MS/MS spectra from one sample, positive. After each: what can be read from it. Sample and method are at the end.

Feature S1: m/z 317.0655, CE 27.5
65.0393 : 6,
92.0262 : 30 C6H4O+•,
93.0340 : 29 C6H5O+,
121.0286 : 23 C7H5O2+,
126.0309 : 8,
139.0390 : 12 C7H7O3+,
151.0392 : 14 C8H7O3+,
153.0182 : 162 C7H5O4+,
165.0179 : 8 C8H5O4+,
200.0469 : 6,
201.0549 : 15 C12H9O3+,
203.0335 : 14 C11H7O4+,
217.0496 : 27 C12H9O4+,
218.0571 : 12,
228.0417 : 29 C13H8O4+•,
229.0495 : 67 C13H9O4+ (loss of C3H4O3),
231.0289 : 12 C12H7O5+ (loss of C4H6O2),
245.0444 : 34 C13H9O5+ (loss of C3H4O2),
246.0522 : 36 C13H10O5+•,
257.0443 : 38 C14H9O5+ (loss of C2H4O2),
260.0325 : 8,
273.0392 : 31 C14H9O6+ (loss of C2H4O),
274.0469 : 64 C14H10O6+•,
284.0311 : 8,
285.0393 : 61 C15H9O6+ (loss of CH4O),
302.0419 : 187 C15H10O7+•,
303.0444 : 9,
317.0653 : 999 precursor
ID: The ion is C16H13O7+. Class: Flavonoids.

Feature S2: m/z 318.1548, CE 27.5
55.0186 : 32 C3H3O+,
57.0344 : 54 C3H5O+,
61.0292 : 97 C2H5O2+,
69.0343 : 189 C4H5O+,
70.0962 : 26,
73.0290 : 42 C3H5O2+,
81.0342 : 64 C5H5O+,
85.0290 : 999 C4H5O2+,
87.0448 : 30 C4H7O2+,
91.0395 : 93 C3H7O3+,
91.0548 : 24,
93.0705 : 42,
97.0289 : 242 C5H5O2+,
99.0444 : 48 C5H7O2+,
109.0288 : 80 C6H5O2+,
121.0650 : 884 C8H9O+,
127.0391 : 221 C6H7O3+,
145.0496 : 496 C6H9O4+,
159.0804 : 37 C11H11O+,
163.0603 : 104 C6H11O5+,
174.1127 : 61,
179.0703 : 27,
180.0871 : 36,
187.0753 : 183 C12H11O2+,
205.0862 : 123 C12H13O3+,
229.0854 : 69 C14H13O3+ (loss of H11NO4),
247.0966 : 48 C14H15O4+ (loss of H9NO3),
265.1069 : 48
ID: Putatively Salidroside (C14H20O7, [M+NH4]+): OCC1OC(OCCc2ccc(O)cc2)C(O)C(O)C1O Could also be 2-[4-(2-hydroxyethyl)phenoxy]-6-(hydroxymethyl)oxane-3,4,5-triol (OCCc1ccc(OC2OC(CO)C(O)C(O)C2O)cc1). Compound class: Organic oxygen compounds / Organooxygen compounds.

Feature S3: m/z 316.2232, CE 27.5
69.0706 : 57 C5H9+,
86.0970 : 999 C5H12N+,
98.9756 : 20,
132.1020 : 62 C6H14NO2+,
157.1336 : 513 C8H17N2O+,
185.1284 : 262 C9H17N2O2+,
203.1390 : 44 C9H19N2O3+
ID: C15H30N3O4+; most likely C15H29N3O4 as [M+H]+. No structure assigned.
Structure candidates for C15H29N3O4 [M+H]+, most likely first: Ala-Ile-Ile, CCC(C)C(NC(=O)C(NC(=O)C(C)N)C(C)CC)C(=O)O (0.08); Ala-Ile-Leu, CCC(C)C(NC(=O)C(C)N)C(=O)NC(CC(C)C)C(=O)O (0.06); Ala-Leu-Ile, CCC(C)C(NC(=O)C(CC(C)C)NC(=O)C(C)N)C(=O)O (0.05); Ala-Leu-Leu, CC(C)CC(NC(=O)C(CC(C)C)NC(=O)C(C)N)C(=O)O (0.03); not listed (0.78)

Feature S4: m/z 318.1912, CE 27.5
55.0550 : 115 C4H7+,
67.0550 : 99 C5H7+,
70.0659 : 92 C4H8N+,
79.0549 : 122 C6H7+,
81.0342 : 311 C5H5O+,
81.0705 : 198 C6H9+,
83.0499 : 132 C5H7O+,
83.0862 : 115 C6H11+,
90.0556 : 764 C3H8NO2+,
91.0547 : 149 C7H7+,
93.0705 : 138 C7H9+,
94.0658 : 75 C6H8N+,
95.0497 : 168 C6H7O+,
105.0702 : 123 C8H9+,
131.0858 : 77 C10H11+,
133.1012 : 79 C10H13+,
149.0963 : 76 C10H13O+,
157.1011 : 100 C12H13+,
175.1120 : 76 C12H15O+,
193.1223 : 330 C12H17O2+,
210.1489 : 346 C12H20NO2+,
211.1329 : 999 C12H19O3+,
228.1598 : 255 C12H22NO3+ (loss of C3H6O3),
254.1756 : 86 C14H24NO3+ (loss of CH2O2 + H2O),
256.1538 : 210 C13H22NO4+ (loss of C2H6O2),
274.1658 : 142 C13H24NO5+ (loss of C2H4O),
282.1703 : 157 C15H24NO4+ (loss of 2 H2O),
300.1801 : 314 C15H26NO5+ (loss of H2O)
ID: C15H28NO6+; most likely C15H27NO6 as [M+H]+. No structure assigned.

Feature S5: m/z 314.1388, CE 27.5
89.0393 : 45 C7H5+,
91.0548 : 67 C7H7+ benzyl/tropylium,
93.0705 : 121 C7H9+,
95.0497 : 32 C6H7O+ (*c1ccc(O)cc1),
103.0547 : 86 C8H7+,
117.0339 : 176 C8H5O+,
121.0651 : 555 C8H9O+ (*CCc1ccc(O)cc1),
145.0285 : 528 C9H5O2+,
149.0599 : 48 C9H9O2+ (*C=Cc1ccc(O)c(OC)c1),
177.0548 : 999 C10H9O3+ feruloyl acylium,
178.0582 : 37,
314.1387 : 379 precursor
ID: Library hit: feruloyltyramine; C18H19NO4; [M+H]+; COc1cc(C=CC(=O)NCCc2ccc(O)cc2)ccc1O. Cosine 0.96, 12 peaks.

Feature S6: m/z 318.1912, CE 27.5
82.0657 : 50 C5H8N+,
85.0289 : 22,
96.0814 : 23,
113.0838 : 132,
121.0650 : 54 C8H9O+,
138.0915 : 19,
140.1070 : 28,
156.1019 : 40 C8H14NO2+,
157.1098 : 48,
174.1125 : 908 C8H16NO3+,
175.1165 : 26,
318.1909 : 999 precursor
ID: C15H28NO6+; most likely C15H27NO6 as [M+H]+. No structure assigned. Class: Pyrrolizidines.
Structure candidates for C15H27NO6 [M+H]+, most likely first: CC(C)C(O)(C(=O)OCC1CC[N+]2([O-])CCC(O)C12)C(C)O (0.28); CC(C)C(O)(C(=O)OC1CC[N+]2([O-])CCC(CO)C12)C(C)O (0.20); not listed (0.52)

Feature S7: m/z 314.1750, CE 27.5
58.0660 : 289 C3H8N+,
107.0495 : 477 C7H7O+,
115.0546 : 45 C9H7+,
117.0701 : 15,
121.0651 : 40 C8H9O+,
137.0598 : 51 C8H9O2+,
143.0492 : 80 C10H7O+,
145.0648 : 47 C10H9O+,
151.0754 : 12,
175.0755 : 40 C11H11O2+,
177.0909 : 10,
192.1019 : 24 C11H14NO2+,
194.0725 : 15,
209.0959 : 35 C15H13O+,
211.1119 : 12,
237.0909 : 41 C16H13O2+ (loss of C3H11NO),
269.1173 : 98 C17H17O3+ (loss of C2H7N),
271.1325 : 23 C17H19O3+ (loss of C2H5N),
314.1749 : 999 precursor
ID: Lotusine, COc1cc2c(cc1O)CC[N+](C)(C)C2Cc1ccc(O)cc1 or a close isomer (C19H24NO3, [M]+). Class: Isoquinolines and derivatives.
Structure candidates, most likely first: Lotusine, COc1cc2c(cc1O)CC[N+](C)(C)C2Cc1ccc(O)cc1 as [M]+ (0.27); Magnocurarine, COc1cc2c(cc1O)C(Cc1ccc([O-])cc1)[N+](C)(C)CC2 as [M]+ (0.12); Oblongine, COc1ccc2c(c1O)C(Cc1ccc(O)cc1)[N+](C)(C)CC2 as [M]+ (0.08); not listed (0.53)

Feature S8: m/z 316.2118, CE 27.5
68.0503 : 20,
69.0581 : 25,
70.0659 : 173 C4H8N+,
81.0706 : 26,
83.0735 : 51,
84.0814 : 30,
153.0182 : 65 C7H5O4+,
226.1803 : 32,
229.0493 : 24,
236.1645 : 53 C14H22NO2+ (loss of C2H8O3),
254.1750 : 999 C14H24NO3+ (loss of C2H6O2),
255.1785 : 45,
256.1909 : 45 C14H26NO3+ (loss of C2H4O2),
257.0446 : 23,
272.1855 : 43 C14H26NO4+ (loss of C2H4O),
274.0468 : 27,
285.0398 : 29,
298.2012 : 427 C16H28NO4+ (loss of H2O),
299.2038 : 24,
302.0420 : 88,
316.2120 : 224 precursor
ID: The ion is C16H30NO5+.

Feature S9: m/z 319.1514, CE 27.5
56.0503 : 73 C3H6N+,
70.0659 : 63 C4H8N+,
83.0608 : 41 C4H7N2+,
85.0292 : 35,
86.0972 : 40 C5H12N+,
111.0556 : 73 C5H7N2O+,
113.0715 : 36,
120.0450 : 34,
126.0667 : 30,
132.0445 : 149 C8H6NO+,
134.0603 : 46 C8H8NO+,
140.0821 : 34,
150.0547 : 76 C8H8NO2+,
151.0615 : 92 C6H7N4O+,
157.0972 : 69 C7H13N2O2+,
187.0869 : 54 C11H11N2O+,
202.0974 : 47 C11H12N3O+,
203.0818 : 49 C11H11N2O2+,
230.0923 : 46 C12H12N3O2+ (loss of C2H7N3O),
231.0763 : 324 C12H11N2O3+ (loss of C2H8N4),
233.1397 : 76 C12H17N4O+ (loss of C2H2N2O2),
257.1029 : 50 C13H13N4O2+ (loss of CH6N2O),
259.1190 : 263 C13H15N4O2+ (loss of CH4N2O),
277.1294 : 925 C13H17N4O3+ (loss of CH2N2),
278.1325 : 31,
284.1144 : 40 C14H14N5O2+ (loss of H2O + NH3),
302.1246 : 557 C14H16N5O3+ (loss of NH3),
319.1521 : 999 precursor
ID: Formula only (level 4): C14H18N6O3, [M+H]+.

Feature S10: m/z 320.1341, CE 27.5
56.9656 : 88,
60.0453 : 64,
61.0292 : 50 C2H5O2+,
69.0342 : 80 C4H5O+,
69.0706 : 42 C5H9+,
70.0659 : 44,
81.0341 : 99 C5H5O+,
84.0814 : 57,
85.0290 : 424 C4H5O2+,
86.0970 : 195,
97.0289 : 95 C5H5O2+,
98.9758 : 208,
107.0497 : 34,
109.0287 : 905 C6H5O2+,
116.9862 : 106,
123.0442 : 86 C7H7O2+,
127.0393 : 58 C6H7O3+,
140.0706 : 54,
141.0546 : 999 C7H9O3+,
145.0496 : 122 C6H9O4+,
158.0813 : 71 C7H12NO3+,
160.0759 : 60 C10H10NO+,
173.1287 : 213,
177.0549 : 34,
180.0868 : 33,
201.1234 : 73,
234.9936 : 45,
279.0737 : 68
ID: C13H22NO8+; most likely C13H18O8 as [M+NH4]+. No structure assigned. Class: Organooxygen compounds.
Structure candidates for C13H18O8 [M+NH4]+, most likely first: Methoxybenzenediol + O-Hex, COc1cc(O)ccc1OC1OC(CO)C(O)C(O)C1O (0.26); COc1cc(O)cc(OC2OC(CO)C(O)C(O)C2O)c1 (0.13); Tachioside, COc1cc(OC2OC(CO)C(O)C(O)C2O)ccc1O (0.12); COc1ccc(O)c(OC2OC(CO)C(O)C(O)C2O)c1 (0.07); COc1c(O)cccc1OC1OC(CO)C(O)C(O)C1O (0.06); not listed (0.36)

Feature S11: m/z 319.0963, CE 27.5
60.0452 : 30,
218.0723 : 9,
219.0802 : 8,
233.0595 : 12,
246.0673 : 35 C17H10O2+•,
247.0746 : 15,
248.0830 : 10,
259.0748 : 7,
261.0544 : 65 C17H9O3+ (loss of C3H6O),
262.0610 : 9,
274.0620 : 110 C18H10O3+•,
275.0696 : 63,
276.0776 : 58 C18H12O3+•,
277.0843 : 7,
289.0492 : 14,
289.0856 : 21 C19H13O3+ (loss of CH2O),
303.0648 : 139 C19H11O4+ (loss of CH4),
304.0724 : 339 C19H12O4+•,
305.0789 : 46,
306.0521 : 29,
319.0959 : 999 precursor
ID: The ion is C20H15O4+.

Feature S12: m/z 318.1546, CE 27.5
53.0395 : 29,
57.0342 : 63 C3H5O+,
61.0293 : 129 C2H5O2+,
69.0343 : 202 C4H5O+,
73.0290 : 39,
81.0341 : 73 C5H5O+,
85.0290 : 999 C4H5O2+,
87.0447 : 39,
91.0395 : 80 C3H7O3+,
97.0288 : 214 C5H5O2+,
99.0444 : 39,
109.0287 : 72 C6H5O2+,
121.0650 : 692 C8H9O+,
122.0683 : 21,
127.0390 : 200 C6H7O3+,
145.0493 : 469 C6H9O4+,
156.1014 : 41 C8H14NO2+,
162.0756 : 22,
163.0607 : 100 C6H11O5+,
180.0866 : 233 C6H14NO5+,
187.0757 : 127 C12H11O2+,
201.1710 : 29,
205.0860 : 114 C12H13O3+,
229.0854 : 46 C14H13O3+ (loss of H11NO4),
247.0973 : 41 C14H15O4+ (loss of H9NO3),
265.1081 : 30,
318.1543 : 31 precursor
ID: The ion is C14H24NO7+. Class: Organooxygen compounds.

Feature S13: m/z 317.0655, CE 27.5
65.0393 : 6,
92.0262 : 27 C6H4O+•,
93.0340 : 27 C6H5O+,
121.0286 : 21 C7H5O2+,
126.0313 : 9,
139.0389 : 15 C7H7O3+,
151.0390 : 13 C8H7O3+,
153.0181 : 158 C7H5O4+,
165.0182 : 11 C8H5O4+,
200.0468 : 6,
201.0546 : 15 C12H9O3+,
203.0336 : 12 C11H7O4+,
217.0495 : 26 C12H9O4+,
218.0572 : 11,
228.0415 : 32 C13H8O4+•,
229.0493 : 72 C13H9O4+ (loss of C3H4O3),
231.0285 : 11 C12H7O5+ (loss of C4H6O2),
245.0444 : 35 C13H9O5+ (loss of C3H4O2),
246.0521 : 33 C13H10O5+•,
257.0442 : 44 C14H9O5+ (loss of C2H4O2),
260.0314 : 6,
273.0389 : 33 C14H9O6+ (loss of C2H4O),
274.0467 : 67 C14H10O6+•,
284.0318 : 10,
285.0390 : 76 C15H9O6+ (loss of CH4O),
302.0417 : 204 C15H10O7+•,
303.0452 : 10,
317.0651 : 999 precursor
ID: The ion is C16H13O7+. Class: Flavonoids.

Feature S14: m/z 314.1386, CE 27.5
58.0660 : 111 C3H8N+,
107.0495 : 41 C7H7O+,
136.0518 : 9,
137.0597 : 12,
151.0753 : 92 C9H11O2+,
152.0703 : 29 C8H10NO2+,
162.0548 : 10,
165.0912 : 10,
256.0959 : 10,
268.1325 : 9,
269.1159 : 11,
270.0763 : 12,
283.0835 : 18,
284.0916 : 25 C16H14NO4+ (loss of C2H6),
285.0990 : 12,
296.1279 : 10,
298.1072 : 448 C17H16NO4+ (loss of CH4),
299.1147 : 301 C17H17NO4+•,
300.1181 : 15,
314.1389 : 999 precursor
ID: C18H20NO4+; most likely C18H19NO4 as [M+H]+. No structure assigned.

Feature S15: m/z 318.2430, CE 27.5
55.0551 : 12 C4H7+,
67.0547 : 8,
69.0705 : 6,
71.0860 : 8,
81.0706 : 12 C6H9+,
91.0549 : 14 C7H7+,
92.0501 : 37 C6H6N+,
95.0858 : 9,
105.0702 : 7,
106.0657 : 10,
107.0857 : 7,
117.0573 : 9,
118.0655 : 123 C8H8N+,
119.0730 : 9,
120.0810 : 10,
130.0657 : 10,
132.0808 : 9,
134.0965 : 7,
135.0804 : 9,
142.1225 : 9,
145.1010 : 7,
146.0961 : 7,
188.1433 : 25 C13H18N+,
202.1591 : 35 C14H20N+,
230.1540 : 299 C15H20NO+ (loss of C5H12O),
231.1569 : 13,
248.1649 : 31 C15H22NO2+ (loss of C5H10),
318.2428 : 999 precursor
ID: The ion is C20H32NO2+.

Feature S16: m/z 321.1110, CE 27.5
202.0777 : 34 C16H10+•,
203.0853 : 15 C16H11+,
205.0649 : 18 C15H9O+,
218.0725 : 18 C16H10O+•,
219.0803 : 62 C16H11O+,
220.0878 : 30 C16H12O+•,
230.0724 : 21 C17H10O+•,
231.0800 : 22 C17H11O+ (loss of C3H6O3),
232.0881 : 27 C17H12O+•,
233.0599 : 21 C16H9O2+ (loss of C4H8O2),
235.0751 : 16 C16H11O2+ (loss of C4H6O2),
246.0677 : 14 C17H10O2+•,
247.0752 : 56 C17H11O2+ (loss of C3H6O2),
248.0828 : 53 C17H12O2+•,
249.0901 : 15,
259.0750 : 21 C18H11O2+ (loss of C2H6O2),
260.0830 : 32 C18H12O2+•,
263.0705 : 20 C17H11O3+ (loss of C3H6O),
263.1065 : 20 C18H15O2+ (loss of C2H2O2),
275.0701 : 48 C18H11O3+ (loss of C2H6O),
276.0776 : 39 C18H12O3+•,
277.0857 : 94 C18H13O3+ (loss of C2H4O),
278.0925 : 25,
289.0856 : 22 C19H13O3+ (loss of CH4O),
291.0652 : 36 C18H11O4+ (loss of C2H6),
291.1012 : 26 C19H15O3+ (loss of CH2O),
305.0806 : 26 C19H13O4+ (loss of CH4),
321.1118 : 999 precursor
ID: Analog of Justicidin B (COc1cc2cc3c(c(-c4ccc5c(c4)OCO5)c2cc1OC)C(=O)OC3); mass difference -43.9898, -CO2. Formula C20H16O4, [M+H]+. Reads as a carboxyl group missing. The scaffold is a hypothesis.

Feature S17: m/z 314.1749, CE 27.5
58.0660 : 926 C3H8N+,
107.0495 : 353 C7H7O+,
121.0649 : 36,
137.0596 : 32,
143.0493 : 44 C10H7O+,
145.0648 : 35,
151.0754 : 49 C9H11O2+,
175.0753 : 55 C11H11O2+,
192.1020 : 25,
209.0954 : 30,
237.0905 : 33,
269.1173 : 110 C17H17O3+ (loss of C2H7N),
271.1328 : 41 C17H19O3+ (loss of C2H5N),
298.1073 : 162,
299.1150 : 94,
314.1761 : 999 precursor
ID: Lotusine, COc1cc2c(cc1O)CC[N+](C)(C)C2Cc1ccc(O)cc1 or a close isomer (C19H24NO3, [M]+). Class: Isoquinolines and derivatives.
Structure candidates, most likely first: Lotusine, COc1cc2c(cc1O)CC[N+](C)(C)C2Cc1ccc(O)cc1 as [M]+ (0.26); Magnocurarine, COc1cc2c(cc1O)C(Cc1ccc([O-])cc1)[N+](C)(C)CC2 as [M]+ (0.12); Oblongine, COc1ccc2c(c1O)C(Cc1ccc(O)cc1)[N+](C)(C)CC2 as [M]+ (0.08); not listed (0.54)

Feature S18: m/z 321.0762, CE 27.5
176.0619 : 25,
177.0700 : 98 C14H9+,
179.0859 : 29,
189.0701 : 39,
205.0649 : 394 C15H9O+,
206.0691 : 25,
207.0800 : 22,
217.0649 : 34,
233.0598 : 183 C16H9O2+ (loss of C3H4O3),
235.0754 : 999 C16H11O2+ (loss of C3H2O3),
236.0788 : 43,
245.0596 : 39,
247.0758 : 38,
261.0550 : 53 C17H9O3+ (loss of C2H4O2),
263.0705 : 890 C17H11O3+ (loss of C2H2O2),
264.0739 : 41,
275.0707 : 43 C18H11O3+ (loss of CH2O2),
291.0654 : 223 C18H11O4+ (loss of CH2O),
293.0808 : 331 C18H13O4+ (loss of CO),
303.0652 : 831 C19H11O4+ (loss of H2O),
304.0686 : 45,
321.0756 : 429 precursor
ID: The ion is C19H13O5+.
Structure candidates for C19H14O6 [M+H-H2O]+, most likely first: [4,5-bis(1,3-benzodioxol-5-yl)furan-2-yl]methanol, OCc1cc(-c2ccc3c(c2)OCO3)c(-c2ccc3c(c2)OCO3)o1 (0.06); O=C1OCC(c2ccc3c(c2)OCO3)C1=Cc1ccc2c(c1)OCO2 (0.04); OCc1cc2cc3c(cc2c(-c2ccc4ooc4c2)c1CO)OCO3 (in silico) (0.03); not listed (0.87)

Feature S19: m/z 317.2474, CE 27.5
55.0551 : 133 C4H7+,
67.0550 : 126 C5H7+,
69.0706 : 202 C5H9+,
79.0549 : 102 C6H7+,
81.0705 : 170 C6H9+,
83.0861 : 76 C6H11+,
91.0547 : 145 C7H7+,
93.0704 : 205 C7H9+,
95.0860 : 108 C7H11+,
105.0702 : 293 C8H9+,
107.0859 : 159 C8H11+,
109.0651 : 62 C7H9O+,
119.0857 : 263 C9H11+,
121.0650 : 181 C8H9O+,
121.1013 : 65 C9H13+,
131.0855 : 74 C10H11+,
133.1011 : 128 C10H13+,
135.0804 : 129 C9H11O+,
135.1168 : 62 C10H15+,
145.1011 : 66 C11H13+,
147.1168 : 87 C11H15+,
159.1167 : 45 C12H15+,
161.1324 : 109 C12H17+,
163.1117 : 112 C11H15O+,
175.1481 : 64 C13H19+,
177.1274 : 133 C12H17O+,
289.2522 : 149 C20H33O+ (loss of CO),
317.2471 : 999 precursor
ID: The ion is C21H33O2+.

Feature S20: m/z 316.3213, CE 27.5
57.0708 : 76 C4H9+,
58.0659 : 7,
60.0453 : 31,
69.0708 : 5,
70.0659 : 134,
71.0864 : 38 C5H11+,
85.1020 : 16 C6H13+,
88.0763 : 171,
95.0861 : 5,
102.0919 : 41,
105.0701 : 5,
106.0867 : 110,
254.2841 : 5,
272.2949 : 8 C17H38NO+ (loss of C2H4O),
298.3104 : 61 C19H40NO+ (loss of H2O),
316.3209 : 999 precursor
ID: The ion is C19H42NO2+.

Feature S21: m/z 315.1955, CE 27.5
67.0550 : 130,
79.0549 : 211 C6H7+,
81.0705 : 165 C6H9+,
91.0547 : 252 C7H7+,
93.0704 : 536 C7H9+,
95.0861 : 161 C7H11+,
105.0702 : 349 C8H9+,
107.0859 : 330 C8H11+,
109.1014 : 127 C8H13+,
111.0443 : 87,
117.0702 : 72 C9H9+,
119.0858 : 209 C9H11+,
121.1014 : 999 C9H13+,
131.0857 : 177 C10H11+,
133.1013 : 184 C10H13+,
135.1169 : 115 C10H15+,
143.0856 : 99 C11H11+,
145.1012 : 131 C11H13+,
149.0596 : 84,
149.0961 : 167 C10H13O+,
157.1012 : 121 C12H13+,
159.1168 : 109 C12H15+,
199.1483 : 160,
257.1535 : 92,
269.1898 : 84 C19H25O+ (loss of CH2O2),
287.2003 : 128 C19H27O2+ (loss of CO),
297.1851 : 235 C20H25O2+ (loss of H2O),
315.1951 : 322 precursor
ID: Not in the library, but it fragments like 7-ethenyl-1,4a,7-trimethyl-6-oxo-2,3,4,8,8a,9,10,10a-octahydrophenanthrene-1-carboxylic acid (C=CC1(C)CC2=C(CC1=O)C1(C)CCCC(C)(C(=O)O)C1CC2) offset by -2.0157 = -H2. So [M+H]+ of C20H26O3. Likely change: two fewer hydrogens (one more ring or double bond). The scaffold is a hypothesis.

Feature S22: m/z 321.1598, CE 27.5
86.0970 : 33,
91.0548 : 23,
115.0543 : 22,
117.0702 : 43 C9H9+,
118.0654 : 483 C8H8N+,
119.0744 : 27,
134.0965 : 999 C9H12N+,
135.1001 : 25,
142.0651 : 45 C10H8N+,
143.0730 : 50,
144.0808 : 221 C10H10N+,
146.0600 : 983 C9H8NO+,
147.0635 : 28,
170.0598 : 77 C11H8NO+,
188.0706 : 981 C11H10NO2+,
189.0741 : 37,
192.1017 : 23,
321.1598 : 159 precursor
ID: The ion is C20H21N2O2+.

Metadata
Species named by the depositors: Rostellularia procumbens
Instrument: Q Exactive
Project: Reference metabolome of Rostellularia procumbens, several tissues, redundant spectra removed
